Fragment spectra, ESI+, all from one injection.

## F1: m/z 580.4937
strong (>30%): 90.055 [C3H8NO2+] 340.285 [C20H38NO3+]
medium (5-30%): 81.070 [C6H9+] 83.086 [C6H11+] 95.086 [C7H11+] 97.102 [C7H13+] 121.101 [C9H13+] 135.117 [C10H15+] 280.263 [C18H34NO+] 358.295 [C20H40NO4+]
weak (<5%): 109.101 [C8H13+]
-> Composition C35H66NO5+; not identified further. Class: Carboxylic acids and derivatives. Retention 772 s.

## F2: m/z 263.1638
strong (>30%): 119.086 [C9H11+] 133.101 [C10H13+] 143.085 [C11H11+] 147.117 [C11H15+] 157.101 [C12H13+] 159.117 [C12H15+] 161.096 [C11H13O+] 171.117 [C13H15+ (C3H8O3 lost)] 175.111 [C12H15O+ (C4H8O2 lost)] 175.148 [C13H19+ (C3H4O3 lost)] 185.096 [C13H13O+ (C3H10O2 lost)] 185.132 [C14H17+ (C2H6O3 lost)] 189.090 [C12H13O2+ (C4H10O lost)] 189.127 [C13H17O+ (C3H6O2 lost)] 199.112 [C14H15O+ (C2H8O2 lost)] 203.106 [C13H15O2+ (C3H8O lost)] 203.143 [C14H19O+ (C2H4O2 lost)] 217.122 [C14H17O2+ (C2H6O lost)] 231.100 245.116 245.153 [C16H21O2+ (H2O lost)] 263.165 [precursor]
-> Composition C16H23O3+; not identified further. Retention 818 s.

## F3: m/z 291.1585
strong (>30%): 157.101 [C12H13+] 171.117 [C13H15+] 185.132 [C14H17+] 203.106 [C13H15O2+ (C4H8O2 lost)] 213.127 [C15H17O+ (C2H6O3 lost)] 231.101 231.138 [C15H19O2+ (C2H4O2 lost)] 245.153 [C16H21O2+ (CH2O2 lost)] 273.114 273.149 [C17H21O3+ (H2O lost)] 273.185 291.160 [precursor]
medium (5-30%): 107.086 [C8H11+] 119.086 [C9H11+] 135.081 [C9H11O+] 159.117 [C12H15+] 189.090 [C12H13O2+] 199.112 [C14H15O+ (C3H8O3 lost)] 213.090 [C14H13O2+ (C3H10O2 lost)] 217.122 [C14H17O2+ (C3H6O2 lost)] 227.142 [C16H19O+ (CH2O2 + H2O lost)] 259.132 [C16H19O3+ (CH4O lost)]
-> Composition C17H23O4+; not identified further. Retention 822 s.

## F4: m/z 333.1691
strong (>30%): 135.081 [C9H11O+] 255.138 [C17H19O2+ (C2H6O3 lost)] 269.153 [C18H21O2+ (CH2O2 + H2O lost)] 273.150 [C17H21O3+ (C2H4O2 lost)] 287.164 [C18H23O3+ (CH2O2 lost)] 315.119 315.159 [C19H23O4+ (H2O lost)] 315.189 333.169 [precursor]
medium (5-30%): 95.086 [C7H11+] 109.065 [C7H9O+] 119.086 [C9H11+] 131.086 [C10H11+] 157.101 [C12H13+] 161.096 [C11H13O+] 171.117 [C13H15+] 199.112 [C14H15O+] 213.128 [C15H17O+] 227.143 [C16H19O+] 241.159 [C17H21O+ (C2H4O4 lost)] 287.200 301.145
-> Composition C19H25O5+; not identified further. Retention 823 s.

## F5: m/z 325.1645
strong (>30%): 209.117 [C12H17O3+] 237.112 [C13H17O4+ (C4H8O2 lost)]
medium (5-30%): 95.086 [C7H11+] 111.044 [C6H7O2+] 119.085 [C9H11+] 121.102 [C9H13+] 133.102 [C10H13+] 145.101 [C11H13+] 159.117 [C12H15+] 173.133 [C13H17+] 177.091 [C11H13O2+] 187.112 [C13H15O+] 191.106 [C12H15O2+] 201.127 [C14H17O+] 219.137 [C14H19O2+] 229.123 [C15H17O2+ (C2H8O4 lost)] 233.117 [C14H17O3+ (C3H8O3 lost)] 247.131 261.149 [C16H21O3+ (CH2O2 + H2O lost)] 269.138 [C14H21O5+ (C3H4O lost)] 289.144 [C17H21O4+ (2 H2O lost)] 307.156
-> Composition C17H25O6+; not identified further. Another ion of the same compound would help confirm this. Retention 824 s.

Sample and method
Source given for the study: environmental samples
Mass spectrometer: Q Exactive
Preparation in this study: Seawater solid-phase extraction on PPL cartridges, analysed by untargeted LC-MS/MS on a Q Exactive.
Material: coastal sea water DOM
Extract: PPL solid-phase extraction
Dataset: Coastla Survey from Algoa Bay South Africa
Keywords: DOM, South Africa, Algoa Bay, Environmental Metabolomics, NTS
